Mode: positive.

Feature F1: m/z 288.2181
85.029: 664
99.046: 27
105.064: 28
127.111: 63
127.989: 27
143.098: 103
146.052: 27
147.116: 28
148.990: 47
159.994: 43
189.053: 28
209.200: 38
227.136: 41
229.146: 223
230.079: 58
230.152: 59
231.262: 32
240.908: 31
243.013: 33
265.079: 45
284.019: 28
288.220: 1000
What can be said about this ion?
Assigned ions: 147.116 C11H15+, 127.111 C8H15O+, 85.029 C4H5O2+. The ion is C15H30NO4+. Likely class: Fatty Acyls. Retention time: 4.4 min.

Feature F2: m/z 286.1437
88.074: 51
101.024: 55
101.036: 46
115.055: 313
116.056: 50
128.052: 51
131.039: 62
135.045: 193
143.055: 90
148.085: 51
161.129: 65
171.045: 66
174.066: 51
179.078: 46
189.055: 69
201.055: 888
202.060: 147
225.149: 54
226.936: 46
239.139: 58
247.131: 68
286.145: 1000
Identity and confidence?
Assigned ions: 201.055 C12H9O3+, 115.055 C9H7+. The ion is C17H20NO3+. Likely class: Benzodioxoles. Retention time: 6.4 min.

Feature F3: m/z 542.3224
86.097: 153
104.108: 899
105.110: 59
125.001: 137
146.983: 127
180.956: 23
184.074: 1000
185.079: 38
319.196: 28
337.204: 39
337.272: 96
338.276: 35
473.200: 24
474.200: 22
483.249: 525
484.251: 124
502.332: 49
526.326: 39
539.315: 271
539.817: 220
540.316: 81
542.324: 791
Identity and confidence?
Assigned ions: 483.249 C23H41NaO7P+, 104.108 C5H14NO+, 86.097 C5H12N+. The ion is C26H50NNaO7P+. Likely class: Glycerophospholipids. Retention time: 7.6 min.

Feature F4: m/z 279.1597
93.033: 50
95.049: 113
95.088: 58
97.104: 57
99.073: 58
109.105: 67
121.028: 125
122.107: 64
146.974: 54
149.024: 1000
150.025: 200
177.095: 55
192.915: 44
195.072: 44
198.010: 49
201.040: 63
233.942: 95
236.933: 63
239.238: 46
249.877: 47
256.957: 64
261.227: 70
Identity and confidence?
Peaks explained: 149.024 C8H5O3+, 121.028 C7H5O2+, 95.049 C6H7O+. Ion C16H23O4+, likely [M+H]+ of C16H22O4; structure open. Likely class: Benzene and substituted derivatives. Retention time: 8.4 min.
Ranked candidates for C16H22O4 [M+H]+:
Dibutyl phthalate, CCCCOC(=O)c1ccccc1C(=O)OCCCC 0.26
Octyl hydrogen phthalate, CCCCCCCCOC(=O)c1ccccc1C(=O)O 0.10
Diisobutyl phthalate, CC(C)COC(=O)c1ccccc1C(=O)OCC(C)C 0.05
none of these 0.59

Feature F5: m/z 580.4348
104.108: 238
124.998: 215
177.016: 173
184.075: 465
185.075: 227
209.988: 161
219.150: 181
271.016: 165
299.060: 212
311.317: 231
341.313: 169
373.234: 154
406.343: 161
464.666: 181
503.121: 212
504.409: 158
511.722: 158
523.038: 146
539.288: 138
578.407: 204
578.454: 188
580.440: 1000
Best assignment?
Fragment formulas: 184.075 C5H15NO4P+, 177.016 C2H10O7P+, 104.108 C5H14NO+. Fragments are those of a lysophosphatidylcholine. Mass fits LPC 22:0, C30H62NO7P, as [M+H]+. Retention time: 10.6 min.

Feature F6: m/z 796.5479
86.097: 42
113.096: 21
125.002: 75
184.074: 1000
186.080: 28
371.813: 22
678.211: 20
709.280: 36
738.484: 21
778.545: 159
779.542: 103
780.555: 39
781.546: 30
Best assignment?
The ion is C42H80NNaO9P+. Likely class: Glycerophospholipids. This ion alone may not settle the call. Retention time: 11.2 min.

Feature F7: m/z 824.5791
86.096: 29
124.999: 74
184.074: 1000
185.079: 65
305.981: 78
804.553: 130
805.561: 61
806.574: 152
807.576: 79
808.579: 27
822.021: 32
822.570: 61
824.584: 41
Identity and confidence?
Assigned ions: 806.574 C46H81NO8P+, 184.074 C5H15NO4P+. Ion C46H83NO9P+, likely [M+H]+ of C46H82NO9P; structure open. Likely class: Glycerophospholipids. Retention time: 11.8 min.

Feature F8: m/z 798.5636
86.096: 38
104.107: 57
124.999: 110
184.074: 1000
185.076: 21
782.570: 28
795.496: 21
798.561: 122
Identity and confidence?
Fragment formulas: 184.074 C5H15NO4P+, 104.107 C5H14NO+. [M+H]+ of PC 36:4;O, C44H80NO9P. Retention time: 12.6 min.

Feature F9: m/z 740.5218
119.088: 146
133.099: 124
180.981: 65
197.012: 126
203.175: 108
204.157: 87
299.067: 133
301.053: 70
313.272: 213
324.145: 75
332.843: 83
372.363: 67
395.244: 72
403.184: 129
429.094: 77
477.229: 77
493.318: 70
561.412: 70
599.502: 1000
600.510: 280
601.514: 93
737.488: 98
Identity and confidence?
PE 36:4, C41H74NO8P, [M+H]+; phosphatidylethanolamine by its class-specific fragments. Retention time: 13.3 min.

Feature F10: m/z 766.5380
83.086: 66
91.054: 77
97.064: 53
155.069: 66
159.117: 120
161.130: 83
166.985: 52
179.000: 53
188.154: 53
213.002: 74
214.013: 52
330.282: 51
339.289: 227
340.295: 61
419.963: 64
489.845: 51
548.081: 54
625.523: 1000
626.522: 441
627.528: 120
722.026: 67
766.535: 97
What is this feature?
Lipid: PE 38:5 (C43H76NO8P, [M+H]+). Retention time: 13.6 min.

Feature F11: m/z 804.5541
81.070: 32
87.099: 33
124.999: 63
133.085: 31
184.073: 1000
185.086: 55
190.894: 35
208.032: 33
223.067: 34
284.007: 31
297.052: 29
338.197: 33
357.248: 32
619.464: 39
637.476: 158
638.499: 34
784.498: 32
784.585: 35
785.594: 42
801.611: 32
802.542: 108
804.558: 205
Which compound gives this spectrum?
Ion C46H79NO8P+, likely [M+H]+ of C46H78NO8P; structure open. Likely class: Glycerophospholipids. Retention time: 13.9 min.

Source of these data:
Organism or sample type: Homo sapiens
Mass spectrometer: maXis 4G
Preparation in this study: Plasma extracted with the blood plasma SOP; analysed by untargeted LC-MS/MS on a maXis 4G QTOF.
Clinical group: healthy
Material: blood plasma
Dataset: Nobel twin study blood plasma
Keywords: blood, serum, twins, NAFLD, Cirrhosis
